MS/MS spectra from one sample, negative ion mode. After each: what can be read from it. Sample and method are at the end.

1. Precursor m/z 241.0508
mass=241.051 i=100 annotation=C14H9O4- (precursor)
mass=65.003 i=78 annotation=C4HO-
mass=136.988 i=55
mass=171.045 i=29 annotation=C11H7O2- (loss of C3H2O2)
mass=169.066 i=8 annotation=C12H9O- (loss of C2O3)
mass=199.040 i=7 annotation=C12H7O3- (loss of C2H2O)
mass=213.056 i=7 annotation=C13H9O3- (loss of CO)
mass=68.998 i=6 annotation=C3HO2-
mass=197.061 i=5 annotation=C13H9O2- (loss of CO2)
mass=108.993 i=4
mass=143.050 i=4 annotation=C10H7O- (loss of C4H2O3)
mass=141.071 i=3
mass=127.056 i=2
mass=101.040 i=2
mass=66.007 i=1
mass=145.066 i=1
mass=195.045 i=1
mass=95.014 i=1
mass=137.992 i=1
mass=173.061 i=1
mass=185.061 i=1
mass=172.049 i=1
Result: Likely formula C14H10O4 ([M-H]-, ion C14H9O4-). Energy setting: 27.5.
Candidates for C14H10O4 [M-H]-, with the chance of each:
O=C1CC(=O)C2=C1OC(c1ccccc1)CC2=O (in silico), p=0.09
4,6-dihydroxy-2-phenyl-1-benzofuran-3-one, O=C1c2c(O)cc(O)cc2OC1c1ccccc1, p=0.03
none of these, p=0.88

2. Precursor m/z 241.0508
mass=65.003 i=100 annotation=C4HO-
mass=136.988 i=85
mass=241.051 i=35 annotation=C14H9O4- (precursor)
mass=199.040 i=9 annotation=C12H7O3- (loss of C2H2O)
mass=171.045 i=8 annotation=C11H7O2- (loss of C3H2O2)
mass=213.056 i=5 annotation=C13H9O3- (loss of CO)
mass=108.993 i=4
mass=169.066 i=2
mass=143.050 i=2
mass=185.061 i=2
mass=68.998 i=1
mass=66.007 i=1
mass=137.992 i=1
mass=197.061 i=1
mass=127.056 i=1
Result: Likely formula C14H10O4 ([M-H]-, ion C14H9O4-). Energy setting: 27.5.
Candidates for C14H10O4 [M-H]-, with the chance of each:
O=C1CC(=O)C2=C1OC(c1ccccc1)CC2=O (in silico), p=0.09
4,6-dihydroxy-2-phenyl-1-benzofuran-3-one, O=C1c2c(O)cc(O)cc2OC1c1ccccc1, p=0.03
none of these, p=0.88

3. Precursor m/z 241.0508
mass=65.003 i=100 annotation=C4HO-
mass=241.051 i=75 annotation=C14H9O4- (precursor)
mass=136.988 i=67
mass=171.045 i=33 annotation=C11H7O2- (loss of C3H2O2)
mass=169.066 i=12 annotation=C12H9O- (loss of C2O3)
mass=197.061 i=11 annotation=C13H9O2- (loss of CO2)
mass=199.040 i=9 annotation=C12H7O3- (loss of C2H2O)
mass=213.056 i=8 annotation=C13H9O3- (loss of CO)
mass=68.998 i=6 annotation=C3HO2-
mass=123.009 i=5
mass=108.993 i=5
mass=143.050 i=4
mass=127.055 i=3
mass=141.071 i=3
mass=173.060 i=3
mass=101.040 i=2
mass=117.035 i=2
mass=145.066 i=2
mass=217.051 i=2
mass=95.014 i=1
mass=185.060 i=1
mass=151.056 i=1
Result: Likely formula C14H10O4 ([M-H]-, ion C14H9O4-). Energy setting: 27.5.
Candidates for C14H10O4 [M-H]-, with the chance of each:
O=C1CC(=O)C2=C1OC(c1ccccc1)CC2=O (in silico), p=0.09
4,6-dihydroxy-2-phenyl-1-benzofuran-3-one, O=C1c2c(O)cc(O)cc2OC1c1ccccc1, p=0.03
none of these, p=0.88

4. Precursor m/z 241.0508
mass=65.003 i=100 annotation=C4HO-
mass=136.988 i=80
mass=241.051 i=37 annotation=C14H9O4- (precursor)
mass=171.045 i=11 annotation=C11H7O2- (loss of C3H2O2)
mass=199.040 i=7 annotation=C12H7O3- (loss of C2H2O)
mass=213.056 i=7 annotation=C13H9O3- (loss of CO)
mass=108.993 i=4
mass=143.050 i=3
mass=68.998 i=2
mass=169.066 i=2
mass=197.060 i=2
mass=137.992 i=2
mass=141.071 i=2
mass=127.055 i=1
mass=145.066 i=1
Result: Likely formula C14H10O4 ([M-H]-, ion C14H9O4-). Energy setting: 27.5.
Candidates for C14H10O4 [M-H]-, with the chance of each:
O=C1CC(=O)C2=C1OC(c1ccccc1)CC2=O (in silico), p=0.09
4,6-dihydroxy-2-phenyl-1-benzofuran-3-one, O=C1c2c(O)cc(O)cc2OC1c1ccccc1, p=0.03
none of these, p=0.88

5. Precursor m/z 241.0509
mass=241.051 i=100 annotation=C14H9O4- (precursor)
mass=65.003 i=86 annotation=C4HO-
mass=136.988 i=57
mass=171.045 i=26 annotation=C11H7O2- (loss of C3H2O2)
mass=169.066 i=7 annotation=C12H9O- (loss of C2O3)
mass=68.998 i=7 annotation=C3HO2-
mass=199.040 i=7 annotation=C12H7O3- (loss of C2H2O)
mass=213.056 i=5 annotation=C13H9O3- (loss of CO)
mass=108.993 i=4
mass=197.061 i=3
mass=141.071 i=3
mass=101.040 i=2
mass=143.051 i=2
mass=137.992 i=1
mass=127.055 i=1
mass=66.007 i=1
mass=69.956 i=1
mass=117.035 i=1
mass=145.067 i=1
mass=149.996 i=1
mass=173.061 i=1
mass=185.061 i=1
Result: Likely formula C14H10O4 ([M-H]-, ion C14H9O4-). Energy setting: 27.5.
Candidates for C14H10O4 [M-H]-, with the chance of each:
O=C1CC(=O)C2=C1OC(c1ccccc1)CC2=O (in silico), p=0.09
4,6-dihydroxy-2-phenyl-1-benzofuran-3-one, O=C1c2c(O)cc(O)cc2OC1c1ccccc1, p=0.03
none of these, p=0.88

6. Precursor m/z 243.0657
mass=243.066 i=100 annotation=C14H11O4- (precursor)
mass=124.017 i=53 annotation=C6H4O3-•
mass=152.012 i=30 annotation=C7H4O4-•
mass=65.003 i=21 annotation=C4HO-
mass=173.061 i=12 annotation=C11H9O2- (loss of C3H2O2)
mass=111.009 i=11 annotation=C5H3O3-
mass=136.988 i=6
mass=225.056 i=5 annotation=C14H9O3- (loss of H2O)
mass=156.007 i=4
mass=123.009 i=3
mass=215.072 i=2 annotation=C13H11O3- (loss of CO)
mass=83.014 i=2 annotation=C4H3O2-
mass=96.022 i=2
mass=171.082 i=2 annotation=C12H11O- (loss of C2O3)
mass=95.014 i=2 annotation=C5H3O2-
mass=153.071 i=1 annotation=C12H9- (loss of C2H2O4)
mass=67.019 i=1 annotation=C4H3O-
mass=157.066 i=1 annotation=C11H9O- (loss of C3H2O3)
mass=131.050 i=1 annotation=C9H7O-
mass=80.027 i=1
mass=125.020 i=1
mass=145.066 i=1 annotation=C10H9O- (loss of C4H2O3)
Result: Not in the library, but it fragments like Dihydrobaicalein (O=C1CC(c2ccccc2)Oc2cc(O)c(O)c(O)c21) offset by -27.9949 = -CO. So [M-H]- of C14H12O4. Treat the relationship as a lead only. Energy setting: 27.5.

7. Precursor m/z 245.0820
mass=245.082 i=100 annotation=C14H13O4- (precursor)
mass=97.030 i=96 annotation=C5H5O2-
mass=65.003 i=79 annotation=C4HO-
mass=213.056 i=34 annotation=C13H9O3- (loss of CH4O)
mass=145.066 i=24 annotation=C10H9O-
mass=171.045 i=18 annotation=C11H7O2- (loss of C3H6O2)
mass=139.040 i=18 annotation=C7H7O3-
mass=99.009 i=13 annotation=C4H3O3-
mass=203.072 i=12 annotation=C12H11O3- (loss of C2H2O)
mass=201.056 i=9 annotation=C12H9O3- (loss of C2H4O)
mass=169.066 i=8 annotation=C12H9O- (loss of C2H4O3)
mass=68.998 i=7 annotation=C3HO2-
mass=143.051 i=6 annotation=C10H7O-
mass=117.035 i=5 annotation=C8H5O-
mass=107.014 i=5
mass=83.014 i=4 annotation=C4H3O2-
mass=173.061 i=4 annotation=C11H9O2- (loss of C3H4O2)
mass=135.045 i=4
mass=141.071 i=4
mass=159.045 i=3
mass=130.043 i=2
mass=67.019 i=2
Result: The ion is C14H13O4-. Energy setting: 27.5.

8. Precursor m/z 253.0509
mass=253.051 i=100 annotation=C15H9O4- (precursor)
mass=63.024 i=8 annotation=C5H3-
mass=143.051 i=5
mass=209.061 i=4 annotation=C14H9O2- (loss of CO2)
mass=65.003 i=4 annotation=C4HO-
mass=107.014 i=3
mass=145.030 i=2 annotation=C9H5O2-
mass=181.066 i=2 annotation=C13H9O- (loss of C2O3)
mass=117.035 i=1
mass=185.061 i=1
mass=119.050 i=1
mass=165.071 i=1 annotation=C13H9- (loss of C2O4)
mass=211.040 i=1 annotation=C13H7O3- (loss of C2H2O)
mass=151.004 i=1
mass=89.003 i=1
mass=167.051 i=1 annotation=C12H7O- (loss of C3H2O3)
mass=135.009 i=1
mass=101.040 i=1 annotation=C8H5-
mass=115.055 i=1
mass=180.058 i=1
Result: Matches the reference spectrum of Chrysin. Formula C15H10O4, ion [M-H]-, structure O=c1cc(-c2ccccc2)oc2cc(O)cc(O)c12. Alternative with the same formula: Daidzein (O=c1c(-c2ccc(O)cc2)coc2cc(O)ccc12). Energy setting: 27.5.

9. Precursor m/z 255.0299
mass=255.030 i=100 annotation=C14H7O5- (precursor)
mass=185.024 i=97
mass=117.035 i=96
mass=65.003 i=62 annotation=C4HO-
mass=183.045 i=53 annotation=C12H7O2- (loss of C2O3)
mass=136.988 i=33
mass=227.035 i=17 annotation=C13H7O4- (loss of CO)
mass=111.009 i=8
mass=92.998 i=7
mass=211.040 i=6 annotation=C13H7O3- (loss of CO2)
mass=161.025 i=6
mass=141.035 i=5
mass=155.050 i=5 annotation=C11H7O- (loss of C3O4)
mass=135.009 i=5
mass=157.030 i=4
mass=186.027 i=4
mass=213.019 i=3
mass=143.050 i=3
mass=182.037 i=3
mass=159.045 i=3
mass=101.040 i=3
mass=118.038 i=2
Result: The ion is C14H7O5-. Energy setting: 27.5.

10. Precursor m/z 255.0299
mass=255.030 i=100 annotation=C14H7O5- (precursor)
mass=65.003 i=84 annotation=C4HO-
mass=143.050 i=65
mass=211.040 i=20 annotation=C13H7O3- (loss of CO2)
mass=183.046 i=2
mass=167.051 i=2
mass=144.054 i=2
mass=145.030 i=1
Result: Likely formula C14H8O5 ([M-H]-, ion C14H7O5-). Energy setting: 27.5.
Candidates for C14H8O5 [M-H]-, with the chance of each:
4-hydroxy-7-phenylpyrano[3,2-c]pyran-2,5-dione, O=c1cc(O)c2c(=O)oc(-c3ccccc3)cc2o1, p=0.46
4-hydroxy-2-oxobenzo[g]chromene-3-carboxylic acid, O=C(O)c1c(O)c2cc3ccccc3cc2oc1=O, p=0.07
4-oxo-6-phenylfuro[3,2-c]pyran-3-carboxylic acid, O=C(O)c1coc2cc(-c3ccccc3)oc(=O)c12, p=0.05
none of these, p=0.42

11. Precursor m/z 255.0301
mass=255.030 i=100 annotation=C14H7O5- (precursor)
mass=65.003 i=59 annotation=C4HO-
mass=117.035 i=50
mass=227.035 i=41 annotation=C13H7O4- (loss of CO)
mass=136.988 i=29
mass=183.045 i=14 annotation=C12H7O2- (loss of C2O3)
mass=185.025 i=12
mass=143.050 i=12
mass=135.009 i=11
mass=159.045 i=7
mass=155.050 i=4 annotation=C11H7O- (loss of C3O4)
mass=211.040 i=3 annotation=C13H7O3- (loss of CO2)
mass=182.037 i=3
mass=91.019 i=3
mass=119.051 i=3
mass=167.051 i=3 annotation=C12H7O- (loss of C2O4)
mass=92.998 i=2
mass=161.025 i=2
mass=108.993 i=2
mass=187.040 i=2
mass=228.039 i=2
mass=199.040 i=1
Result: Likely formula C14H8O5 ([M-H]-, ion C14H7O5-). Energy setting: 27.5.

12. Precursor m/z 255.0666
mass=161.025 i=100 annotation=C9H5O3- (loss of C6H6O)
mass=93.035 i=86 annotation=C6H5O-
mass=117.035 i=51 annotation=C8H5O-
mass=135.045 i=22 annotation=C8H7O2-
mass=219.847 i=3
mass=255.069 i=3 annotation=C15H11O4- (precursor)
mass=162.028 i=3
mass=239.108 i=2
mass=94.038 i=1
mass=118.038 i=1
Result: The ion is C15H11O4-. Energy setting: 27.5.

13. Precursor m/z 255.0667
mass=119.050 i=100 annotation=C8H7O-
mass=197.028 i=62
mass=135.009 i=59
mass=255.066 i=58 annotation=C15H11O4- (precursor)
mass=91.019 i=27
mass=198.036 i=25
mass=93.035 i=23 annotation=C6H5O-
mass=135.045 i=11 annotation=C8H7O2-
mass=183.012 i=7
mass=230.026 i=7
mass=184.020 i=4
mass=161.025 i=3
mass=120.054 i=3
mass=79.958 i=2
mass=117.035 i=2
mass=153.019 i=2
mass=149.024 i=2
mass=65.003 i=1
mass=145.030 i=1
mass=237.055 i=1
Result: The ion is C15H11O4-. Energy setting: 27.5.

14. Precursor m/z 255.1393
mass=255.139 i=100 annotation=C17H19O2- (precursor)
mass=239.108 i=34 annotation=C16H15O2- (loss of CH4)
mass=219.846 i=19
mass=225.092 i=10 annotation=C15H13O2- (loss of C2H6)
mass=227.145 i=9 annotation=C16H19O- (loss of CO)
mass=211.150 i=7 annotation=C16H19- (loss of CO2)
mass=240.115 i=6 annotation=C16H16O2-•
mass=211.113 i=4 annotation=C15H15O- (loss of C2H4O)
mass=95.050 i=3 annotation=C6H7O-
mass=108.022 i=2
mass=65.003 i=2 annotation=C4HO-
mass=148.053 i=2
mass=194.929 i=2
mass=197.098 i=2 annotation=C14H13O- (loss of C3H6O)
mass=227.036 i=2
mass=183.045 i=2 annotation=C12H7O2- (loss of C5H12)
mass=117.034 i=2 annotation=C8H5O-
mass=59.014 i=2 annotation=C2H3O2-
mass=93.034 i=2 annotation=C6H5O-
mass=212.121 i=2
mass=135.008 i=1
mass=192.999 i=1
Result: Likely formula C17H20O2 ([M-H]-, ion C17H19O2-). Energy setting: 27.5.
Candidates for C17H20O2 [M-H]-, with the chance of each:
CC12CCC(C(=Cc3ccccc3O)C1=O)C2(C)C, p=0.35
CC12C=C(C(=O)Oc3ccccc3)C(CC1)C2(C)C, p=0.04
none of these, p=0.61

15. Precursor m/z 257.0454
mass=65.003 i=100 annotation=C4HO-
mass=257.046 i=88 annotation=C14H9O5- (precursor)
mass=213.058 i=21
mass=136.988 i=12
mass=108.993 i=7
mass=145.066 i=6
mass=141.071 i=5 annotation=C11H9-
mass=152.983 i=5
mass=170.004 i=4
mass=119.050 i=4
mass=169.066 i=4
mass=111.009 i=3
mass=79.957 i=3
mass=83.014 i=3
mass=185.060 i=2
mass=171.045 i=2
mass=187.040 i=2
mass=127.056 i=2
mass=143.051 i=2
mass=156.002 i=2
mass=66.007 i=1
mass=117.071 i=1
Result: The ion is C14H9O5-. Energy setting: 27.5.

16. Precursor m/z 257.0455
mass=65.003 i=100 annotation=C4HO-
mass=257.045 i=77 annotation=C14H9O5- (precursor)
mass=213.056 i=19 annotation=C13H9O3- (loss of CO2)
mass=111.009 i=13 annotation=C5H3O3-
mass=185.061 i=7 annotation=C12H9O2- (loss of C2O3)
mass=143.050 i=7 annotation=C10H7O-
mass=108.993 i=6
mass=152.983 i=6
mass=145.066 i=6
mass=141.071 i=6 annotation=C11H9-
mass=83.014 i=6 annotation=C4H3O2-
mass=169.066 i=5 annotation=C12H9O- (loss of C2O4)
mass=145.030 i=5 annotation=C9H5O2-
mass=127.055 i=5 annotation=C10H7-
mass=67.019 i=4
mass=171.045 i=4
mass=66.006 i=2
mass=119.051 i=2
mass=117.071 i=2
mass=229.050 i=2
mass=101.040 i=1
mass=157.066 i=1
Result: The ion is C14H9O5-. Energy setting: 27.5.

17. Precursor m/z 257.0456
mass=65.003 i=100 annotation=C4HO-
mass=257.046 i=69 annotation=C14H9O5- (precursor)
mass=83.014 i=10 annotation=C4H3O2-
mass=213.056 i=10 annotation=C13H9O3- (loss of CO2)
mass=108.993 i=9
mass=145.066 i=7
mass=111.009 i=7 annotation=C5H3O3-
mass=143.051 i=7 annotation=C10H7O-
mass=185.061 i=7 annotation=C12H9O2- (loss of C2O3)
mass=169.066 i=5 annotation=C12H9O- (loss of C2O4)
mass=152.983 i=5
mass=141.071 i=5 annotation=C11H9-
mass=127.056 i=3
mass=171.046 i=2
mass=96.993 i=2
mass=117.071 i=2
mass=66.007 i=1
mass=145.030 i=1
mass=115.056 i=1
mass=124.988 i=1
mass=127.004 i=1
mass=130.042 i=1
Result: The ion is C14H9O5-. Energy setting: 27.5.

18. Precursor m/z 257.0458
mass=65.003 i=100 annotation=C4HO-
mass=257.046 i=80 annotation=C14H9O5- (precursor)
mass=213.056 i=10 annotation=C13H9O3- (loss of CO2)
mass=108.993 i=8
mass=145.066 i=7
mass=141.071 i=5 annotation=C11H9-
mass=152.983 i=5
mass=169.066 i=4
mass=127.055 i=3
mass=83.014 i=2
mass=143.050 i=2
mass=185.061 i=1
mass=66.007 i=1
mass=117.071 i=1
mass=171.046 i=1
Result: The ion is C14H9O5-. Energy setting: 27.5.

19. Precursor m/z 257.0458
mass=257.046 i=100 annotation=C14H9O5- (precursor)
mass=96.993 i=21 annotation=C4HO3-
mass=127.004 i=17 annotation=C5H3O4-
mass=124.988 i=16
mass=201.056 i=14 annotation=C12H9O3- (loss of C2O2)
mass=187.040 i=14 annotation=C11H7O3- (loss of C3H2O2)
mass=115.056 i=12
mass=152.983 i=11
mass=143.050 i=10 annotation=C10H7O-
mass=229.050 i=10 annotation=C13H9O4- (loss of CO)
mass=157.066 i=9 annotation=C11H9O- (loss of C3O4)
mass=111.009 i=8 annotation=C5H3O3-
mass=185.061 i=8 annotation=C12H9O2- (loss of C2O3)
mass=110.001 i=7
mass=131.050 i=7
mass=171.045 i=7 annotation=C11H7O2- (loss of C3H2O3)
mass=213.056 i=7 annotation=C13H9O3- (loss of CO2)
mass=125.996 i=6
mass=80.998 i=6 annotation=C4HO2-
mass=141.071 i=5 annotation=C11H9-
mass=117.035 i=5 annotation=C8H5O-
mass=145.066 i=4
Result: The ion is C14H9O5-. Energy setting: 27.5.

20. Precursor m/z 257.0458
mass=65.003 i=100 annotation=C4HO-
mass=257.046 i=82 annotation=C14H9O5- (precursor)
mass=213.056 i=10 annotation=C13H9O3- (loss of CO2)
mass=108.993 i=7
mass=145.066 i=7
mass=152.983 i=6
mass=141.071 i=4 annotation=C11H9-
mass=169.066 i=4 annotation=C12H9O- (loss of C2O4)
mass=127.056 i=3
mass=143.050 i=2
mass=185.061 i=2
mass=83.014 i=1
mass=111.009 i=1
mass=171.045 i=1
mass=197.061 i=1
Result: The ion is C14H9O5-. Energy setting: 27.5.

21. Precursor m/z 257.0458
mass=111.009 i=100 annotation=C5H3O3-
mass=119.050 i=64
mass=143.050 i=54 annotation=C10H7O-
mass=257.046 i=47 annotation=C14H9O5- (precursor)
mass=65.003 i=38 annotation=C4HO-
mass=67.019 i=19 annotation=C4H3O-
mass=213.056 i=13 annotation=C13H9O3- (loss of CO2)
mass=83.014 i=10 annotation=C4H3O2-
mass=185.061 i=9 annotation=C12H9O2- (loss of C2O3)
mass=136.988 i=9
mass=141.071 i=9 annotation=C11H9-
mass=162.032 i=7
mass=187.040 i=6 annotation=C11H7O3- (loss of C3H2O2)
mass=169.066 i=6 annotation=C12H9O- (loss of C2O4)
mass=117.035 i=6 annotation=C8H5O-
mass=177.056 i=6
mass=157.066 i=5 annotation=C11H9O- (loss of C3O4)
mass=68.998 i=5 annotation=C3HO2-
mass=189.056 i=4
mass=171.045 i=4 annotation=C11H7O2- (loss of C3H2O3)
mass=177.019 i=4 annotation=C9H5O4- (loss of C5H4O)
mass=197.028 i=3
Result: The ion is C14H9O5-. Energy setting: 27.5.

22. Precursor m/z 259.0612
mass=81.035 i=100 annotation=C5H5O-
mass=187.076 i=95 annotation=C12H11O2- (loss of C2O3)
mass=213.056 i=79 annotation=C13H9O3- (loss of CH2O2)
mass=65.003 i=50 annotation=C4HO-
mass=171.045 i=41 annotation=C11H7O2- (loss of C3H4O3)
mass=187.041 i=35 annotation=C11H7O3- (loss of C3H4O2)
mass=109.030 i=24 annotation=C6H5O2-
mass=215.035 i=22 annotation=C12H7O4- (loss of C2H4O)
mass=153.019 i=22 annotation=C7H5O4-
mass=241.051 i=19 annotation=C14H9O4- (loss of H2O)
mass=111.009 i=18 annotation=C5H3O3-
mass=145.066 i=18 annotation=C10H9O-
mass=143.051 i=15 annotation=C10H7O-
mass=259.060 i=14 annotation=C14H11O5- (precursor)
mass=83.014 i=14 annotation=C4H3O2-
mass=215.071 i=13
mass=149.025 i=13 annotation=C8H5O3-
mass=145.030 i=12 annotation=C9H5O2-
mass=159.045 i=11 annotation=C10H7O2-
mass=69.035 i=10 annotation=C4H5O-
mass=68.998 i=9 annotation=C3HO2-
mass=67.019 i=9 annotation=C4H3O-
Result: The ion is C14H11O5-. Energy setting: 27.5.

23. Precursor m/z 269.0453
mass=269.046 i=100 annotation=C15H9O5- (precursor)
mass=136.988 i=7
mass=65.003 i=7 annotation=C4HO-
mass=241.051 i=6 annotation=C14H9O4- (loss of CO)
mass=223.040 i=5
mass=169.066 i=5 annotation=C12H9O- (loss of C3O4)
mass=197.061 i=5 annotation=C13H9O2- (loss of C2O3)
mass=139.004 i=4
mass=195.045 i=4 annotation=C13H7O2- (loss of C2H2O3)
mass=251.035 i=3
mass=164.983 i=3
mass=171.045 i=3 annotation=C11H7O2- (loss of C4H2O3)
mass=167.050 i=2 annotation=C12H7O-
mass=213.056 i=2 annotation=C13H9O3- (loss of C2O2)
mass=123.009 i=2
mass=141.071 i=2
mass=225.056 i=2 annotation=C14H9O3- (loss of CO2)
mass=166.999 i=1
mass=95.014 i=1 annotation=C5H3O2-
mass=143.050 i=1
mass=96.993 i=1 annotation=C4HO3-
mass=151.055 i=1 annotation=C12H7-
Result: The ion is C15H9O5-. Energy setting: 27.5.

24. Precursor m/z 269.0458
mass=269.046 i=100 annotation=C15H9O5- (precursor)
mass=169.066 i=5 annotation=C12H9O- (loss of C3O4)
mass=223.041 i=5
mass=65.003 i=4 annotation=C4HO-
mass=136.988 i=4
mass=241.052 i=4 annotation=C14H9O4- (loss of CO)
mass=195.045 i=4 annotation=C13H7O2- (loss of C2H2O3)
mass=197.061 i=3 annotation=C13H9O2- (loss of C2O3)
mass=251.035 i=3
mass=139.004 i=3
mass=171.045 i=3 annotation=C11H7O2- (loss of C4H2O3)
mass=117.035 i=2 annotation=C8H5O-
mass=167.051 i=2 annotation=C12H7O-
mass=225.057 i=2 annotation=C14H9O3- (loss of CO2)
mass=141.072 i=2
mass=213.056 i=2 annotation=C13H9O3- (loss of C2O2)
mass=123.009 i=1
mass=143.051 i=1
mass=166.999 i=1
mass=95.014 i=1 annotation=C5H3O2-
mass=111.009 i=1 annotation=C5H3O3-
mass=185.062 i=1 annotation=C12H9O2- (loss of C3O3)
Result: The ion is C15H9O5-. Energy setting: 27.5.

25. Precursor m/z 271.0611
mass=271.061 i=100 annotation=C15H11O5- (precursor)
mass=243.066 i=78 annotation=C14H11O4- (loss of CO)
mass=124.017 i=35 annotation=C6H4O3-•
mass=152.012 i=23 annotation=C7H4O4-•
mass=139.004 i=16
mass=111.009 i=13 annotation=C5H3O3-
mass=225.056 i=11 annotation=C14H9O3- (loss of CH2O2)
mass=136.988 i=11
mass=253.051 i=10 annotation=C15H9O4- (loss of H2O)
mass=65.003 i=9 annotation=C4HO-
mass=136.017 i=8
mass=166.999 i=7
mass=173.061 i=7 annotation=C11H9O2- (loss of C4H2O3)
mass=95.014 i=5 annotation=C5H3O2-
mass=123.009 i=5
mass=227.071 i=4 annotation=C14H11O3- (loss of CO2)
mass=244.069 i=4
mass=171.082 i=3 annotation=C12H11O- (loss of C3O4)
mass=157.067 i=3 annotation=C11H9O-
mass=209.061 i=3
mass=185.061 i=3
mass=201.056 i=3
Result: The ion is C15H11O5-. Energy setting: 27.5.

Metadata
Source given for the study: Scutellaria barbata
Instrument: Q Exactive
Title: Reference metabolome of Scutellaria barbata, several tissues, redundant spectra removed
